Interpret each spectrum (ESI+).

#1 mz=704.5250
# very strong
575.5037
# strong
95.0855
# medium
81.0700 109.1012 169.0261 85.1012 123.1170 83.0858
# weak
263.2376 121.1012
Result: Ion formula C38H75NO8P+; adduct and structure open. Likely class: Glycerophospholipids. Estimated probability 1.00. Elutes at 5.6 min.
Peaks:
81.0700 C6H9+
83.0858 C6H11+
85.1012 C6H13+
95.0855 C7H11+
109.1012 C8H13+
123.1170 C9H15+
169.0261 C4H10O5P+
575.5037 C37H67O4+

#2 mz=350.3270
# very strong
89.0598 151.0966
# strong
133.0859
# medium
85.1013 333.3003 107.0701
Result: Ion C19H44NO4+, likely [M+NH4]+ of C19H40O4; structure open. Likely class: Organooxygen compounds. Estimated probability 0.94. Elutes at 5.6 min.
Structure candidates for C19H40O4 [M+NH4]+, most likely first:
2-[2-(2-tridecoxyethoxy)ethoxy]ethanol, CCCCCCCCCCCCCOCCOCCOCCO: 50%
2-[2-(2-tridecan-2-yloxyethoxy)ethoxy]ethanol, CCCCCCCCCCCC(C)OCCOCCOCCO: 9%
something else: 41%
Peaks:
85.1013 C6H13+
107.0701 C4H11O3+
151.0966 C6H15O4+
333.3003 C19H41O4+

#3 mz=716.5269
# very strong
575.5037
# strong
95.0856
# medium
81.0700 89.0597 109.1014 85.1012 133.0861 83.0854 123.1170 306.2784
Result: [M+H]+ of PE 34:2, C39H74NO8P (rule-based lipid annotation). Elutes at 5.7 min.
Peaks:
81.0700 C6H9+
83.0854 C6H11+
85.1012 C6H13+
95.0856 C7H11+
109.1014 C8H13+
123.1170 C9H15+
306.2784 C20H36NO+
575.5037 C37H67O4+

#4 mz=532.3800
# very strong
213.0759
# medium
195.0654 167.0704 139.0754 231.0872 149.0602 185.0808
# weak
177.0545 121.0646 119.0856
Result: Unknown. Elutes at 5.7 min.

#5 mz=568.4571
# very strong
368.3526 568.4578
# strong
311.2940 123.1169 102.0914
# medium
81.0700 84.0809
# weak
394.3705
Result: Ion formula C33H62NO6+; adduct and structure open. Likely class: Fatty Acyls. Estimated probability 0.99. Elutes at 5.7 min.
Peaks:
81.0700 C6H9+
84.0809 C5H10N+
102.0914 C5H12NO+
123.1169 C9H15+
311.2940 C20H39O2+
368.3526 C23H46NO2+
568.4578 C33H62NO6+ (precursor)

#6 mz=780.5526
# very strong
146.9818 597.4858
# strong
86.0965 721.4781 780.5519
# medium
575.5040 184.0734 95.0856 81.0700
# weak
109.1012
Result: Ion C42H80NNaO8P+, likely [M+Na]+ of C42H80NO8P; structure open. Likely class: Glycerophospholipids. Estimated probability 0.99. Elutes at 5.8 min.
Peaks:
81.0700 C6H9+
86.0965 C5H12N+
95.0856 C7H11+
109.1012 C8H13+
146.9818 C2H5NaO4P+
721.4781 C39H71NaO8P+
780.5519 C42H80NNaO8P+ (precursor)

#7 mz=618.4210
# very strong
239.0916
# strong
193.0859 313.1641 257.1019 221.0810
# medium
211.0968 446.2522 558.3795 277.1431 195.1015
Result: Unknown. Elutes at 5.8 min.

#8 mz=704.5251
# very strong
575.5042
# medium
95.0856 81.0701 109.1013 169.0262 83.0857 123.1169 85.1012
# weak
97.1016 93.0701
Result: Ion formula C38H75NO8P+; adduct and structure open. Likely class: Glycerophospholipids. Estimated probability 1.00. Elutes at 5.8 min.
Peaks:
81.0701 C6H9+
83.0857 C6H11+
85.1012 C6H13+
95.0856 C7H11+
109.1013 C8H13+
123.1169 C9H15+
169.0262 C4H10O5P+
575.5042 C37H67O4+

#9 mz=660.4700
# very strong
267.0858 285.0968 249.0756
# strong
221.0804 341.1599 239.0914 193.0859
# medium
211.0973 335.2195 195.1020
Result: Unknown. Elutes at 5.8 min.

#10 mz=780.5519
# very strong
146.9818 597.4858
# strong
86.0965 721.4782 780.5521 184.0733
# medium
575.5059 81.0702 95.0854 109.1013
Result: Ion C42H80NNaO8P+, likely [M+Na]+ of C42H80NO8P; structure open. Likely class: Glycerophospholipids. Estimated probability 0.99. Elutes at 5.9 min.
Peaks:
81.0702 C6H9+
86.0965 C5H12N+
95.0854 C7H11+
109.1013 C8H13+
146.9818 C2H5NaO4P+
721.4782 C39H71NaO8P+
780.5521 C42H80NNaO8P+ (precursor)

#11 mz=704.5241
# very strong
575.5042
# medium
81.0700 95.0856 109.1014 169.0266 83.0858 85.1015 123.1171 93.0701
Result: Ion formula C38H75NO8P+; adduct and structure open. Likely class: Glycerophospholipids. Estimated probability 1.00. Elutes at 5.9 min.
Peaks:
81.0700 C6H9+
83.0858 C6H11+
85.1015 C6H13+
93.0701 C7H9+
95.0856 C7H11+
109.1014 C8H13+
123.1171 C9H15+
169.0266 C4H10O5P+
575.5042 C37H67O4+

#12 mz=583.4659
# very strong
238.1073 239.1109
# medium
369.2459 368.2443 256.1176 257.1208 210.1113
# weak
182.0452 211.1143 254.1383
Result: Unassigned. Elutes at 5.9 min.

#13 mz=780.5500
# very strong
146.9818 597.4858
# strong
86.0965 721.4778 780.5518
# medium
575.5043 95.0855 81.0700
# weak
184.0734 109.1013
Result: Ion C42H80NNaO8P+, likely [M+Na]+ of C42H80NO8P; structure open. Likely class: Glycerophospholipids. Estimated probability 0.99. Elutes at 6.0 min.
Peaks:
81.0700 C6H9+
86.0965 C5H12N+
95.0855 C7H11+
109.1013 C8H13+
146.9818 C2H5NaO4P+
721.4778 C39H71NaO8P+
780.5518 C42H80NNaO8P+ (precursor)

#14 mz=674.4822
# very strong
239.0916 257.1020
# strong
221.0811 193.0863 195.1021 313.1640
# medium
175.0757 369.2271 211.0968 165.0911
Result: Unknown. Elutes at 6.0 min.

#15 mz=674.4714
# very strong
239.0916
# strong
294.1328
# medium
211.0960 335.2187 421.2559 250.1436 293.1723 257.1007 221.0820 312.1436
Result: Not annotated. Elutes at 6.0 min.

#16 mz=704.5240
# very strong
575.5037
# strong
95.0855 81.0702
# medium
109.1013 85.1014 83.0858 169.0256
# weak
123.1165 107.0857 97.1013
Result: Ion formula C38H75NO8P+; adduct and structure open. Likely class: Glycerophospholipids. Estimated probability 1.00. Elutes at 6.0 min.
Peaks:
81.0702 C6H9+
83.0858 C6H11+
85.1014 C6H13+
95.0855 C7H11+
109.1013 C8H13+
123.1165 C9H15+
169.0256 C4H10O5P+
575.5037 C37H67O4+

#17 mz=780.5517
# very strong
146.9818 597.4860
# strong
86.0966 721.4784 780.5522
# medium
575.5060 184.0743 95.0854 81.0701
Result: Ion C42H80NNaO8P+, likely [M+Na]+ of C42H80NO8P; structure open. Likely class: Glycerophospholipids. Estimated probability 0.99. Elutes at 6.1 min.
Peaks:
81.0701 C6H9+
86.0966 C5H12N+
95.0854 C7H11+
146.9818 C2H5NaO4P+
721.4784 C39H71NaO8P+
780.5522 C42H80NNaO8P+ (precursor)

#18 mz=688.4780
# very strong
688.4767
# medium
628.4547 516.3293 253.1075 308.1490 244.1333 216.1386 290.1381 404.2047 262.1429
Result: Unassigned. Elutes at 6.1 min.

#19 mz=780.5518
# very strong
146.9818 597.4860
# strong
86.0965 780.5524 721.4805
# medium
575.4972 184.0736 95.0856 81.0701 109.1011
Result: Ion C42H80NNaO8P+, likely [M+Na]+ of C42H80NO8P; structure open. Likely class: Glycerophospholipids. Estimated probability 0.99. Elutes at 6.2 min.
Peaks:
81.0701 C6H9+
86.0965 C5H12N+
95.0856 C7H11+
109.1011 C8H13+
146.9818 C2H5NaO4P+
721.4805 C39H71NaO8P+
780.5524 C42H80NNaO8P+ (precursor)

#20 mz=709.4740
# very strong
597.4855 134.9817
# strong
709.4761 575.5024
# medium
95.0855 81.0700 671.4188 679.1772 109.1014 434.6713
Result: Ion C38H71NaO8P+, likely [M+Na]+ of C38H71O8P; structure open. Likely class: Glycerophospholipids. Estimated probability 0.97. Elutes at 6.2 min.
Structure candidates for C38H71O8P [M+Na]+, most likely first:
CCCCCC=CCC=CCCCCCCCC(=O)OC(COC(=O)CCCCCCCCCCCCCCC)COP(=O)(O)OC: 30%
CCCCCC=CCC=CCCCCCCCC(=O)OCC(COP(=O)(O)OC)OC(=O)CCCCCCCCCCCCCCC (in silico): 5%
CCCCCCC=CCC=CCCCCCCCC(=O)OC(COC(=O)CCCCCCCCCCCCCC)COP(=O)(O)OC: 4%
CCCCCC=CCC=CCCCCCCCCCC(=O)OC(COC(=O)CCCCCCCCCCCCC)COP(=O)(O)OC: 3%
something else: 58%
Peaks:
81.0700 C6H9+
95.0855 C7H11+
109.1014 C8H13+
134.9817 CH5NaO4P+
709.4761 C38H71NaO8P+ (precursor)

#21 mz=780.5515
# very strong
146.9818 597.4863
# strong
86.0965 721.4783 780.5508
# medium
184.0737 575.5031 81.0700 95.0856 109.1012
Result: Ion C42H80NNaO8P+, likely [M+Na]+ of C42H80NO8P; structure open. Likely class: Glycerophospholipids. Estimated probability 0.99. Elutes at 6.3 min.
Peaks:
81.0700 C6H9+
86.0965 C5H12N+
95.0856 C7H11+
109.1012 C8H13+
146.9818 C2H5NaO4P+
721.4783 C39H71NaO8P+
780.5508 C42H80NNaO8P+ (precursor)

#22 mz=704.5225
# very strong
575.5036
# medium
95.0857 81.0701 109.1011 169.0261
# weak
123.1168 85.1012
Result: Ion formula C38H75NO8P+; adduct and structure open. Likely class: Glycerophospholipids. Estimated probability 1.00. Elutes at 6.3 min.
Peaks:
81.0701 C6H9+
95.0857 C7H11+
109.1011 C8H13+
169.0261 C4H10O5P+
575.5036 C37H67O4+

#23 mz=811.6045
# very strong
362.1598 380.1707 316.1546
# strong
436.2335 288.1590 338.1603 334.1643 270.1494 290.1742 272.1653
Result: Unknown. Elutes at 6.3 min.

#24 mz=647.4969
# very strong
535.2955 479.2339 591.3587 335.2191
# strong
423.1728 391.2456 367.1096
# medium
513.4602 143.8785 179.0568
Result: No confident match or formula. Elutes at 6.3 min.

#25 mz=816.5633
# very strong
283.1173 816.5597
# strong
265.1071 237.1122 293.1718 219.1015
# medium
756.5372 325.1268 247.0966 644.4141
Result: Unknown. Elutes at 6.3 min.

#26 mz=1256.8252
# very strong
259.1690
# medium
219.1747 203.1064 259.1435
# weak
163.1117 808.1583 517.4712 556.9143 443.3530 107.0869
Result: Unknown. Elutes at 6.4 min.

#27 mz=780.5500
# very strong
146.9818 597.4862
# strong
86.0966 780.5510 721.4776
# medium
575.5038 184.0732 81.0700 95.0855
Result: Ion C42H80NNaO8P+, likely [M+Na]+ of C42H80NO8P; structure open. Likely class: Glycerophospholipids. Estimated probability 0.99. Elutes at 6.4 min.
Peaks:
81.0700 C6H9+
86.0966 C5H12N+
95.0855 C7H11+
146.9818 C2H5NaO4P+
721.4776 C39H71NaO8P+
780.5510 C42H80NNaO8P+ (precursor)

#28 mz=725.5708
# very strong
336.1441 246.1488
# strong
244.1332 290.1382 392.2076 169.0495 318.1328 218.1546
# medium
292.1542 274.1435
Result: No confident match or formula. Elutes at 6.4 min.

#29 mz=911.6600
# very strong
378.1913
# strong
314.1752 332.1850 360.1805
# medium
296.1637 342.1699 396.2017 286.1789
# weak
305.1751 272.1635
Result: No confident match or formula. Elutes at 6.4 min.

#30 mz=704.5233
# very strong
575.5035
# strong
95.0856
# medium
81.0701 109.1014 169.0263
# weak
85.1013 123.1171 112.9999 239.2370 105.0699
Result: Ion formula C38H75NO8P+; adduct and structure open. Likely class: Glycerophospholipids. Estimated probability 1.00. Elutes at 6.4 min.
Peaks:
81.0701 C6H9+
85.1013 C6H13+
95.0856 C7H11+
109.1014 C8H13+
123.1171 C9H15+
169.0263 C4H10O5P+
575.5035 C37H67O4+

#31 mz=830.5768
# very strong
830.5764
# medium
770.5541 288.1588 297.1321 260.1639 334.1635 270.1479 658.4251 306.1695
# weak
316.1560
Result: Unassigned. Elutes at 6.4 min.

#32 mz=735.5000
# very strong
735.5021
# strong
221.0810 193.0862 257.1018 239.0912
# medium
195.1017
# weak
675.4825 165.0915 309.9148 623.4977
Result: Not annotated. Elutes at 6.4 min.

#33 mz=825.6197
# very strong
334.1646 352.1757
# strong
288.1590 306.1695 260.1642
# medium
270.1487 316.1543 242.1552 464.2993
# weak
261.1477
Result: No confident match or formula. Elutes at 6.4 min.

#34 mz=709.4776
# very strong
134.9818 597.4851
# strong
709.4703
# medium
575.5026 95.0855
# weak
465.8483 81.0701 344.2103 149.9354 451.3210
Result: Ion C38H71NaO8P+, likely [M+Na]+ of C38H71O8P; structure open. Likely class: Glycerophospholipids. Estimated probability 0.97. Elutes at 6.4 min.
Structure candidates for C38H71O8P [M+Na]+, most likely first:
CCCCCC=CCC=CCCCCCCCC(=O)OC(COC(=O)CCCCCCCCCCCCCCC)COP(=O)(O)OC: 30%
CCCCCC=CCC=CCCCCCCCC(=O)OCC(COP(=O)(O)OC)OC(=O)CCCCCCCCCCCCCCC (in silico): 5%
CCCCCCC=CCC=CCCCCCCCC(=O)OC(COC(=O)CCCCCCCCCCCCCC)COP(=O)(O)OC: 4%
CCCCCC=CCC=CCCCCCCCCCC(=O)OC(COC(=O)CCCCCCCCCCCCC)COP(=O)(O)OC: 3%
something else: 58%
Peaks:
81.0701 C6H9+
95.0855 C7H11+
134.9818 CH5NaO4P+
709.4703 C38H71NaO8P+ (precursor)

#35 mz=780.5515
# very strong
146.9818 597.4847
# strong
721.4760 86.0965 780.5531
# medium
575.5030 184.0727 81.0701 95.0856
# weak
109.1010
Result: Ion C42H80NNaO8P+, likely [M+Na]+ of C42H80NO8P; structure open. Likely class: Glycerophospholipids. Estimated probability 0.99. Elutes at 6.5 min.
Peaks:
81.0701 C6H9+
86.0965 C5H12N+
95.0856 C7H11+
146.9818 C2H5NaO4P+
721.4760 C39H71NaO8P+
780.5531 C42H80NNaO8P+ (precursor)

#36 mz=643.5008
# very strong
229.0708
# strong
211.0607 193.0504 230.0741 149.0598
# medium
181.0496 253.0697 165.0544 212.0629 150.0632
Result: Unassigned. Elutes at 6.5 min.

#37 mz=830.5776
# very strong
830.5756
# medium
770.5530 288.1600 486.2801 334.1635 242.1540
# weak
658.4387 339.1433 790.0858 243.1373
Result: No confident match or formula. Elutes at 6.5 min.

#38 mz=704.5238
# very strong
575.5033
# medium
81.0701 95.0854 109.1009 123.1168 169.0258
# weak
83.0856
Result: Ion formula C38H75NO8P+; adduct and structure open. Likely class: Glycerophospholipids. Estimated probability 1.00. Elutes at 6.5 min.
Peaks:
81.0701 C6H9+
95.0854 C7H11+
109.1009 C8H13+
123.1168 C9H15+
169.0258 C4H10O5P+
575.5033 C37H67O4+

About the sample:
Source: Zea mays
MS platform: Q-Exactive
Preparation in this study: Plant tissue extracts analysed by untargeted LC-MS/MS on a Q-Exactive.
Material: root
Treatment: uninoculated control
Time: time point T4
Project: Corn Time Laps II
